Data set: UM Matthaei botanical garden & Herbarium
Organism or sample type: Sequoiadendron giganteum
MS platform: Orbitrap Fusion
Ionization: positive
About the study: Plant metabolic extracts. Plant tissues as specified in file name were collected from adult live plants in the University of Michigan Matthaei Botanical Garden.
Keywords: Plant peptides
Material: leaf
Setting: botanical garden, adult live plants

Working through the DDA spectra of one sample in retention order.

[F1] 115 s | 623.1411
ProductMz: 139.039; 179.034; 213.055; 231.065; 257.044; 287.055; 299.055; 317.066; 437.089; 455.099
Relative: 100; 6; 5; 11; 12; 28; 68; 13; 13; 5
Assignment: Likely formula C31H26O14 ([M+H]+, ion C31H27O14+).
Peaks: 455.099 = C23H19O10+ | 437.089 = C23H17O9+ | 317.066 = C16H13O7+ | 299.055 = C16H11O6+ | 287.055 = C15H11O6+ | 257.044 = C14H9O5+ | 231.065 = C13H11O4+ | 213.055 = C13H9O3+ | 179.034 = C9H7O4+ | 139.039 = C7H7O3+

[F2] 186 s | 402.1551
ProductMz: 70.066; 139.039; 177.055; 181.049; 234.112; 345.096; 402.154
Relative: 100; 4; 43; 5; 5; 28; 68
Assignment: Tentative composition C21H24NO7+.
Peaks: 402.154 = C21H24NO7+ (precursor) | 345.096 = C18H17O7+ | 234.112 = C13H16NO3+ | 181.049 = C9H9O4+ | 177.055 = C10H9O3+ | 70.066 = C4H8N+

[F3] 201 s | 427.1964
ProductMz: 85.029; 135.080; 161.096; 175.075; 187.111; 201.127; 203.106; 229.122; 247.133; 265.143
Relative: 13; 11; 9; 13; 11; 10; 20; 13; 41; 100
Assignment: Likely formula C21H30O9 ([M+H]+, ion C21H31O9+).
Peaks: 265.143 = C15H21O4+ | 247.133 = C15H19O3+ | 229.122 = C15H17O2+ | 203.106 = C13H15O2+ | 201.127 = C14H17O+ | 187.111 = C13H15O+ | 175.075 = C11H11O2+ | 161.096 = C11H13O+ | 135.080 = C9H11O+ | 85.029 = C4H5O2+

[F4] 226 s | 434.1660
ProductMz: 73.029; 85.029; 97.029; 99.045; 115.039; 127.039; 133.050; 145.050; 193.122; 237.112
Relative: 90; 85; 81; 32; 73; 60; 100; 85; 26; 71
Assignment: Likely formula C18H24O11 ([M+NH4]+, ion C18H28NO11+).
Ranked candidates for C18H24O11 [M+NH4]+: O=C(OC1OC(COC2OCC(O)C(O)C2O)C(O)C(O)C1O)c1ccccc1 (49%) | Paeonicluside, O=Cc1ccccc1OC1OC(COC2OCC(O)C(O)C2O)C(O)C(O)C1O (7%) | other (44%)
Peaks: 237.112 = C13H17O4+ | 193.122 = C12H17O2+ | 145.050 = C6H9O4+ | 133.050 = C5H9O4+ | 127.039 = C6H7O3+ | 115.039 = C5H7O3+ | 99.045 = C5H7O2+ | 97.029 = C5H5O2+ | 85.029 = C4H5O2+ | 73.029 = C3H5O2+

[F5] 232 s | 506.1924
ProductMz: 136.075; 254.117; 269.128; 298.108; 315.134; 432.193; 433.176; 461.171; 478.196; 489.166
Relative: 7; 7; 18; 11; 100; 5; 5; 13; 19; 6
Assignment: Likely formula C27H27N3O7 ([M+H]+, ion C27H28N3O7+).
Ranked candidates for C27H27N3O7 [M+H]+: NC1Cc2ccc(O)c(c2)Oc2ccc(cc2)CC(C(=O)O)NC(=O)C(Cc2ccc(O)cc2)NC1=O (in silico) (12%) | NC1Cc2ccc(cc2)Oc2cc(ccc2O)CC(C(=O)O)NC(=O)C(Cc2ccc(O)cc2)NC1=O (in silico) (4%) | other (84%)
Peaks: 489.166 = C27H25N2O7+ | 478.196 = C26H28N3O6+ | 461.171 = C26H25N2O6+ | 433.176 = C25H25N2O5+ | 432.193 = C25H26N3O4+ | 315.134 = C17H19N2O4+ | 298.108 = C17H16NO4+ | 269.128 = C16H17N2O2+ | 254.117 = C16H16NO2+ | 136.075 = C8H10NO+

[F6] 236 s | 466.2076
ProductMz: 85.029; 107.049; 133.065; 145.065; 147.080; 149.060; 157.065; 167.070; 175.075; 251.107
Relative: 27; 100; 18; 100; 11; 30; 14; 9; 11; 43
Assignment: Likely formula C23H28O9 ([M+NH4]+, ion C23H32NO9+).
Ranked candidates for C23H28O9 [M+NH4]+: OCC1OC(Oc2ccc(C3CC(c4ccc(O)cc4)C(O)CO3)cc2)C(O)C(O)C1O (in silico) (11%) | other (89%)
Peaks: 251.107 = C17H15O2+ | 175.075 = C11H11O2+ | 167.070 = C9H11O3+ | 157.065 = C11H9O+ | 149.060 = C9H9O2+ | 147.080 = C10H11O+ | 145.065 = C10H9O+ | 133.065 = C9H9O+ | 107.049 = C7H7O+ | 85.029 = C4H5O2+

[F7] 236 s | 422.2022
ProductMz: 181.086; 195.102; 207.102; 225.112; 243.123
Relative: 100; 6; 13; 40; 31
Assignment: Likely formula C18H28O10 ([M+NH4]+, ion C18H32NO10+).
Peaks: 243.123 = C12H19O5+ | 225.112 = C12H17O4+ | 207.102 = C12H15O3+ | 195.102 = C11H15O3+ | 181.086 = C10H13O3+

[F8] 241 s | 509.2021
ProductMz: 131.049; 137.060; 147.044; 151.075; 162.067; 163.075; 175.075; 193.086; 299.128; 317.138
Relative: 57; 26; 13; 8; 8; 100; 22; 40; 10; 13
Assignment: The ion is C25H33O11+.
Peaks: 317.138 = C18H21O5+ | 299.128 = C18H19O4+ | 193.086 = C11H13O3+ | 175.075 = C11H11O2+ | 163.075 = C10H11O2+ | 151.075 = C9H11O2+ | 147.044 = C9H7O2+ | 137.060 = C8H9O2+ | 131.049 = C9H7O+
